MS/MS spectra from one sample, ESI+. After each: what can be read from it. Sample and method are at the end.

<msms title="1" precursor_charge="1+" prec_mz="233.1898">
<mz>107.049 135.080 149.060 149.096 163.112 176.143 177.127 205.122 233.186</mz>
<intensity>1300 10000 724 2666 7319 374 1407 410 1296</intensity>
<label>"C7H7O+" "C9H11O+" "" "C10H13O+" "C11H15O+" "" "C12H17O+" "" ""</label>
</msms>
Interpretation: Composition C16H25O+; not identified further. Estimated probability 1.00. It comes off at 1264 s.
Structure candidates for C16H24O [M+H]+, most likely first: 6-ethoxy-1,1,4,4-tetramethyl-2,3-dihydronaphthalene, CCOc1ccc2c(c1)C(C)(C)CCC2(C)C (6%); 3-ethyl-5,5,8,8-tetramethyl-6,7-dihydronaphthalen-2-ol, CCc1cc2c(cc1O)C(C)(C)CCC2(C)C (5%); none of these (89%)

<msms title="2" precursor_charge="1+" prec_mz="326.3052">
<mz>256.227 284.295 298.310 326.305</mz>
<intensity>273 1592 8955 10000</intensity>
<label>"" "C18H38NO+" "C19H40NO+" "C20H40NO2+ (precursor)"</label>
</msms>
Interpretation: Composition C20H40NO2+; not identified further. Estimated probability 1.00. It comes off at 1268 s.

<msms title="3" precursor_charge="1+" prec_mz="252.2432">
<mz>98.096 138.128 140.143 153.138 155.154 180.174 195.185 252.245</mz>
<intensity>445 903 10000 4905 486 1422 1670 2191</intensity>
<label>"C6H12N+" "C9H16N+" "C9H18N+" "C9H17N2+" "C9H19N2+" "C12H22N+" "C12H23N2+" "C15H30N3+ (precursor)"</label>
</msms>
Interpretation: C15H30N3+; most likely C15H29N3 as [M+H]+. No structure assigned. Estimated probability 0.98. It comes off at 1271 s.

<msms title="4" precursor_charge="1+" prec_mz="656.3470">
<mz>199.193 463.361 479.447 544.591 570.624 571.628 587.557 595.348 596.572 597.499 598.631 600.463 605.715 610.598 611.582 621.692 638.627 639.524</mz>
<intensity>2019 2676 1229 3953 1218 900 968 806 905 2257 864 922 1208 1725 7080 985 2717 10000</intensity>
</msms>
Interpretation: Unassigned. It comes off at 1283 s.

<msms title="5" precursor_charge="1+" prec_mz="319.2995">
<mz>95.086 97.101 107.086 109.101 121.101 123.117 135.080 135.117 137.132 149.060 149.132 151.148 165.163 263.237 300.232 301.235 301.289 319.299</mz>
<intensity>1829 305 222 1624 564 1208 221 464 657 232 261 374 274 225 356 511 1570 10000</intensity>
<label>"C7H11+" "C7H13+" "C8H11+" "C8H13+" "C9H13+" "C9H15+" "C9H11O+" "C10H15+" "C10H17+" "" "C11H17+" "C11H19+" "C12H21+" "C18H31O+" "" "" "C22H37+" "C22H39O+ (precursor)"</label>
</msms>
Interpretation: Composition C22H39O+; not identified further. Likely class: Fatty Acyls. Estimated probability 1.00. It comes off at 1286 s.

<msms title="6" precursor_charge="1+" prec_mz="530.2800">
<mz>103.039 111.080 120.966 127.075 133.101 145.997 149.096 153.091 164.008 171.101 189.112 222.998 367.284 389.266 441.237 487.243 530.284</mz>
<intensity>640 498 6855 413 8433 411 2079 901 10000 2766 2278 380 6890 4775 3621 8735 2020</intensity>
<label>"C4H7O3+" "C7H11O+" "" "C7H11O2+" "C10H13+" "C2H6NNaO3P+" "C10H13O+" "C9H13O2+" "C2H8NNaO4P+" "C9H15O3+" "C9H17O4+" "" "" "C22H38NaO4+" "" "C22H41NaO8P+" "C24H46NNaO8P+ (precursor)"</label>
</msms>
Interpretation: C24H46NNaO8P+; most likely C24H46NO8P as [M+Na]+. No structure assigned. Likely class: Glycerophospholipids. Estimated probability 0.95. It comes off at 1289 s.
Structure candidates for C24H46NO8P [M+Na]+, most likely first: CCCCCCCCC=CCCCCCCCC(=O)OCC(COP(=O)(O)OCCN)OC=O (in silico) (7%); CCCCCCCCC=CCCCCCCCC(=O)OC(COC=O)COP(=O)(O)OCCN (in silico) (5%); none of these (88%)

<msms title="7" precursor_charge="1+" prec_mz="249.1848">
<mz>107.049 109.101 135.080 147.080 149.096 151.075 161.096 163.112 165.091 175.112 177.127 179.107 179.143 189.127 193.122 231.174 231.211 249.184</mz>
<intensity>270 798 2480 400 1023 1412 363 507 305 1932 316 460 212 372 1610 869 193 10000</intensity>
<label>"C7H7O+" "C8H13+" "C9H11O+" "C10H11O+" "C10H13O+" "C9H11O2+" "C11H13O+" "C11H15O+" "C10H13O2+" "C12H15O+" "C12H17O+" "C11H15O2+" "C12H19O+" "C13H17O+" "C12H17O2+" "C16H23O+" "" "C16H25O2+ (precursor)"</label>
</msms>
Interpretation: C16H25O2+; most likely C16H24O2 as [M+H]+. No structure assigned. Estimated probability 0.97. It comes off at 1291 s.

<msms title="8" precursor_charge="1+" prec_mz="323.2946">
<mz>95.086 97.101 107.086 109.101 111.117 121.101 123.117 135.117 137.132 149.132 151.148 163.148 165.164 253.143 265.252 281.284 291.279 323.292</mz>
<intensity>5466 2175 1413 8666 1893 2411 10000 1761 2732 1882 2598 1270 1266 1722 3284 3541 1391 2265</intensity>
<label>"C7H11+" "C7H13+" "C8H11+" "C8H13+" "C8H15+" "C9H13+" "C9H15+" "C10H15+" "C10H17+" "C11H17+" "C11H19+" "C12H19+" "C12H21+" "" "C18H33O+" "C19H37O+" "" "C21H39O2+ (precursor)"</label>
</msms>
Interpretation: Composition C21H39O2+; not identified further. Estimated probability 1.00. It comes off at 1299 s.

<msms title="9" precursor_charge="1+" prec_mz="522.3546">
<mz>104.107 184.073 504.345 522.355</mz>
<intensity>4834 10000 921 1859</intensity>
<label>"C5H14NO+" "C5H15NO4P+" "C26H51NO6P+" "C26H53NO7P+ (precursor)"</label>
</msms>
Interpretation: [M+H]+ of LPC 18:1, C26H52NO7P (rule-based lipid annotation). Double-bond position and branching are not determined. It comes off at 1306 s.

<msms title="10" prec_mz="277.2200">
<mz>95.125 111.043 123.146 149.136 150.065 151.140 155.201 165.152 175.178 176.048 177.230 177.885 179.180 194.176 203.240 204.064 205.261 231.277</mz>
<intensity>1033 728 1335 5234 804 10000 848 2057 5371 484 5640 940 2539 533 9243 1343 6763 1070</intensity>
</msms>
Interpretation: Unknown. It comes off at 1309 s.

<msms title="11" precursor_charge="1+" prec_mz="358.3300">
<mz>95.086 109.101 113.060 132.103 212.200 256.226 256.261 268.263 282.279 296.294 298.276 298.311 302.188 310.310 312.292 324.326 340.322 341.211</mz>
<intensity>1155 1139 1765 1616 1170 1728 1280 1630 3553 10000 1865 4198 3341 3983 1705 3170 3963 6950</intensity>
<label>"C7H11+" "C8H13+" "C6H9O2+" "C6H14NO2+" "C13H26NO+" "C15H30NO2+" "" "C17H34NO+" "C18H36NO+" "C19H38NO+" "" "C19H40NO+" "" "C20H40NO+" "" "" "C21H42NO2+" ""</label>
</msms>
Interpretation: Composition C21H44NO3+; not identified further. Estimated probability 0.98. It comes off at 1314 s.

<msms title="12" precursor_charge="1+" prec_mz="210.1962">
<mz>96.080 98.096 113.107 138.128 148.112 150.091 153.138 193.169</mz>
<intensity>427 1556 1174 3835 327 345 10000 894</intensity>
<label>"C6H10N+" "C6H12N+" "C6H13N2+" "C9H16N+" "" "" "C9H17N2+" "C12H21N2+"</label>
</msms>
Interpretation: C12H24N3+; most likely C12H23N3 as [M+H]+. No structure assigned. Estimated probability 0.85. It comes off at 1317 s.

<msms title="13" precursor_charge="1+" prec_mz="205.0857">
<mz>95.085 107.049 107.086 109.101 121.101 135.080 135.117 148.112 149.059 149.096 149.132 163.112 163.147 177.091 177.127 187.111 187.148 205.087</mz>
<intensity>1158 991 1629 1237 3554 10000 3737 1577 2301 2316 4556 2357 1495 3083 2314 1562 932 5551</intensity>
<label>"" "C7H7O+" "C8H11+" "" "C9H13+" "C9H11O+" "" "" "C9H9O2+" "C10H13O+" "" "" "" "C11H13O2+" "" "" "" "C12H13O3+ (precursor)"</label>
</msms>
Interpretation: Composition C12H13O3+; not identified further. Estimated probability 0.94. It comes off at 1321 s.

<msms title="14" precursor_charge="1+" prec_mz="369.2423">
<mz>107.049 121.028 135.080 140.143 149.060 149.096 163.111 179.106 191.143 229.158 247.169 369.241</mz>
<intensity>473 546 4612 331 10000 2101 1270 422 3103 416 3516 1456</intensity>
<label>"C7H7O+" "C7H5O2+" "C9H11O+" "" "C9H9O2+" "C10H13O+" "C11H15O+" "C11H15O2+" "C13H19O+" "C16H21O+" "C16H23O2+" "C24H33O3+ (precursor)"</label>
</msms>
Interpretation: Composition C24H33O3+; not identified further. Estimated probability 0.93. It comes off at 1327 s.

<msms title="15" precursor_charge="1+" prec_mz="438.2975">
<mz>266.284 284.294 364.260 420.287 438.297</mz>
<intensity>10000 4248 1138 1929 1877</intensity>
<label>"C18H36N+" "C18H38NO+" "C18H39NO4P+" "C21H43NO5P+" "C21H45NO6P+ (precursor)"</label>
</msms>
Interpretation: C21H44NO6P, seen as [M+H]+: LPE O-16:1. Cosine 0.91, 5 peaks. It comes off at 1337 s.

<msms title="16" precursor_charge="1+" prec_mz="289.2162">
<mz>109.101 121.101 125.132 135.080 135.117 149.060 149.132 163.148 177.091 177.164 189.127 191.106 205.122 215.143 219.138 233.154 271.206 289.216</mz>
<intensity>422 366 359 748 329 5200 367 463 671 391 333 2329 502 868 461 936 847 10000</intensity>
<label>"C8H13+" "C9H13+" "C9H17+" "C9H11O+" "C10H15+" "C9H9O2+" "C11H17+" "C12H19+" "C11H13O2+" "C13H21+" "C13H17O+" "C12H15O2+" "C13H17O2+" "C15H19O+" "C14H19O2+" "C15H21O2+" "C19H27O+" "C19H29O2+ (precursor)"</label>
</msms>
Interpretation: Composition C19H29O2+; not identified further. Estimated probability 0.96. It comes off at 1340 s.

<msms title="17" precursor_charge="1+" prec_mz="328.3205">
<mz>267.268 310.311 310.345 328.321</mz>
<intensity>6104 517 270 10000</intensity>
<label>"C18H35O+" "C20H40NO+" "" "C20H42NO2+ (precursor)"</label>
</msms>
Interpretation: Composition C20H42NO2+; not identified further. Estimated probability 1.00. It comes off at 1348 s.

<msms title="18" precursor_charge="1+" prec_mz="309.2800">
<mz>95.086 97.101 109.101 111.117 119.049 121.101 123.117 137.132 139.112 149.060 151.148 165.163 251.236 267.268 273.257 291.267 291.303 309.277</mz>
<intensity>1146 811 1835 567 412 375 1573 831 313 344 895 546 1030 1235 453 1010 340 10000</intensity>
<label>"C7H11+" "C7H13+" "C8H13+" "C8H15+" "" "C9H13+" "C9H15+" "C10H17+" "C9H15O+" "" "C11H19+" "C12H21+" "C17H31O+" "C18H35O+" "C20H33+" "C20H35O+" "" "C20H37O2+ (precursor)"</label>
</msms>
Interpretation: Composition C20H37O2+; not identified further. Estimated probability 1.00. It comes off at 1352 s.

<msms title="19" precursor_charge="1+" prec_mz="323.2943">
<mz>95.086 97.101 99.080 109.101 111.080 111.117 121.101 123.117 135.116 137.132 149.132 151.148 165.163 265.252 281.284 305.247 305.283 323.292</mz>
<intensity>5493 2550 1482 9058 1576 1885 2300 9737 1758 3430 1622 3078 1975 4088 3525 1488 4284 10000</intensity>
<label>"C7H11+" "C7H13+" "C6H11O+" "C8H13+" "C7H11O+" "C8H15+" "C9H13+" "C9H15+" "C10H15+" "C10H17+" "C11H17+" "C11H19+" "C12H21+" "C18H33O+" "C19H37O+" "" "C21H37O+" "C21H39O2+ (precursor)"</label>
</msms>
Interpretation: Composition C21H39O2+; not identified further. Estimated probability 1.00. It comes off at 1360 s.

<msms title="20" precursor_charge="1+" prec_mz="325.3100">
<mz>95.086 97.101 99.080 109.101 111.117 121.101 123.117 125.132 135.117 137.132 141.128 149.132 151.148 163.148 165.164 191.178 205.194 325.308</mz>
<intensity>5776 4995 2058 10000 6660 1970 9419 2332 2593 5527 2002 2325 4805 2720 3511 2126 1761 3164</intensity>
<label>"C7H11+" "C7H13+" "C6H11O+" "C8H13+" "C8H15+" "C9H13+" "C9H15+" "C9H17+" "C10H15+" "C10H17+" "C9H17O+" "C11H17+" "C11H19+" "C12H19+" "C12H21+" "" "" "C21H41O2+ (precursor)"</label>
</msms>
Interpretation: C21H41O2+; most likely C21H40O2 as [M+H]+. No structure assigned. Estimated probability 0.89. It comes off at 1365 s.

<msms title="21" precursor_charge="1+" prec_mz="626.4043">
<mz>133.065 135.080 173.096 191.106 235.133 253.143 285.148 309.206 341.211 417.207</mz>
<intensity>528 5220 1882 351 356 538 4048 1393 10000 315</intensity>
<label>"C9H9O+" "C9H11O+" "C12H13O+" "" "" "C14H21O4+" "C18H21O3+" "C18H29O4+" "C22H29O3+" ""</label>
</msms>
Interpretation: C37H56NO7+; most likely C37H52O7 as [M+NH4]+. No structure assigned. Estimated probability 0.95. It comes off at 1366 s.

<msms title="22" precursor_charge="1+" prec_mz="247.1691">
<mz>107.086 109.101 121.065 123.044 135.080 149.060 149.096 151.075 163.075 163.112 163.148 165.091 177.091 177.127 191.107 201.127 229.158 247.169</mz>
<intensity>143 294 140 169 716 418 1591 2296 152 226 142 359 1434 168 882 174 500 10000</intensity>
<label>"C8H11+" "C8H13+" "C8H9O+" "C7H7O2+" "C9H11O+" "C9H9O2+" "C10H13O+" "C9H11O2+" "C10H11O2+" "C11H15O+" "C12H19+" "C10H13O2+" "C11H13O2+" "C12H17O+" "C12H15O2+" "C14H17O+" "C16H21O+" "C16H23O2+ (precursor)"</label>
</msms>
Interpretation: Composition C16H23O2+; not identified further. Estimated probability 1.00. It comes off at 1372 s.

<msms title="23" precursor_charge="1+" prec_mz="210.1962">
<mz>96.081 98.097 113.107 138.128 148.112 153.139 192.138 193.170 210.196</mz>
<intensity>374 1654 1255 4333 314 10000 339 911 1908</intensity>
<label>"" "C6H12N+" "C6H13N2+" "C9H16N+" "" "C9H17N2+" "" "C12H21N2+" "C12H24N3+ (precursor)"</label>
</msms>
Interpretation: C12H24N3+; most likely C12H23N3 as [M+H]+. No structure assigned. Estimated probability 0.85. It comes off at 1380 s.

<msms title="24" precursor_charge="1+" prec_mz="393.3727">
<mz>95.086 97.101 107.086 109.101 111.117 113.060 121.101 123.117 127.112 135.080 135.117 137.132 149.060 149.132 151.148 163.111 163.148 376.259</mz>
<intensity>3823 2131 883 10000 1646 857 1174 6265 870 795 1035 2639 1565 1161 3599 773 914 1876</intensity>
<label>"C7H11+" "C7H13+" "C8H11+" "C8H13+" "C8H15+" "C6H9O2+" "C9H13+" "C9H15+" "C8H15O+" "C9H11O+" "C10H15+" "C10H17+" "" "C11H17+" "C11H19+" "C11H15O+" "C12H19+" ""</label>
</msms>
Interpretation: Ion formula probably C26H49O2+. Estimated probability 0.56. It comes off at 1402 s.

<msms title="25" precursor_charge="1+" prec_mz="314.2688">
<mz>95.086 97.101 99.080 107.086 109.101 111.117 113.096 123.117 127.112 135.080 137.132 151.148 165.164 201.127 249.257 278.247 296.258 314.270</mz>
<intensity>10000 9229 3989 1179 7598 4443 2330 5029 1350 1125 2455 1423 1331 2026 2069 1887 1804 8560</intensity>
<label>"C7H11+" "C7H13+" "C6H11O+" "C8H11+" "C8H13+" "C8H15+" "C7H13O+" "C9H15+" "C8H15O+" "C9H11O+" "C10H17+" "C11H19+" "C12H21+" "" "" "C18H32NO+" "C18H34NO2+" "C18H36NO3+ (precursor)"</label>
</msms>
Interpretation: C18H36NO3+; most likely C18H35NO3 as [M+H]+. No structure assigned. Estimated probability 0.82. It comes off at 1405 s.

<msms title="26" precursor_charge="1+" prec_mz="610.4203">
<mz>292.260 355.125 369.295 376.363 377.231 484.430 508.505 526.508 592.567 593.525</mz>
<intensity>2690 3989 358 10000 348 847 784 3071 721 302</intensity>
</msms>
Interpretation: Not annotated. It comes off at 1428 s.

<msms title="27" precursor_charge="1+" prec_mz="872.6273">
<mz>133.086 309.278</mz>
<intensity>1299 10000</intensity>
<label>"C6H13O3+" "C20H37O2+"</label>
</msms>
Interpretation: C44H90NO15+; most likely C44H86O15 as [M+NH4]+. No structure assigned. Estimated probability 0.91. It comes off at 1444 s.
Structure candidates for C44H86O15 [M+NH4]+, most likely first: CCCCCCCCC=CCCCCCCCC(=O)OCCOCCOCCOCCOCCOCCOCCOCCOCCOCCOCCOCCOCCO (in silico) (20%); none of these (80%)

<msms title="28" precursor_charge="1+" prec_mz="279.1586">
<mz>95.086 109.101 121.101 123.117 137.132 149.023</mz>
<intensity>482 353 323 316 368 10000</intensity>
<label>"C7H11+" "C8H13+" "C9H13+" "C9H15+" "C10H17+" "C8H5O3+"</label>
</msms>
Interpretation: Level 3: C16H22O4 | [M+H]+ | Dibutyl phthalate or isomer | CCCCOC(=O)c1ccccc1C(=O)OCCCC. Class: Benzene and substituted derivatives. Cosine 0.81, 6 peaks. It comes off at 1451 s.

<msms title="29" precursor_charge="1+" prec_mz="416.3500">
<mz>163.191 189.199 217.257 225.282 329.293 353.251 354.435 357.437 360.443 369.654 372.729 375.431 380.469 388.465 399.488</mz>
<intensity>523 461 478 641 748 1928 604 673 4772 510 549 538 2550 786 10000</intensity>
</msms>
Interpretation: Unknown. It comes off at 1472 s.

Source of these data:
Species: Homo sapiens
Acquired on: LTQ Orbitrap Velos
Preparation in this study: MPLEx chloroform/methanol extraction of cell monolayers; lipid (organic) phase analysed by LC-MS/MS on an LTQ Orbitrap Velos, positive mode, HSS T3 column.
Method: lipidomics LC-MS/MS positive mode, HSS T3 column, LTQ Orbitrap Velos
Treatment: mock infection
Material: primary human airway epithelial cells
Time: 24 h
Dataset: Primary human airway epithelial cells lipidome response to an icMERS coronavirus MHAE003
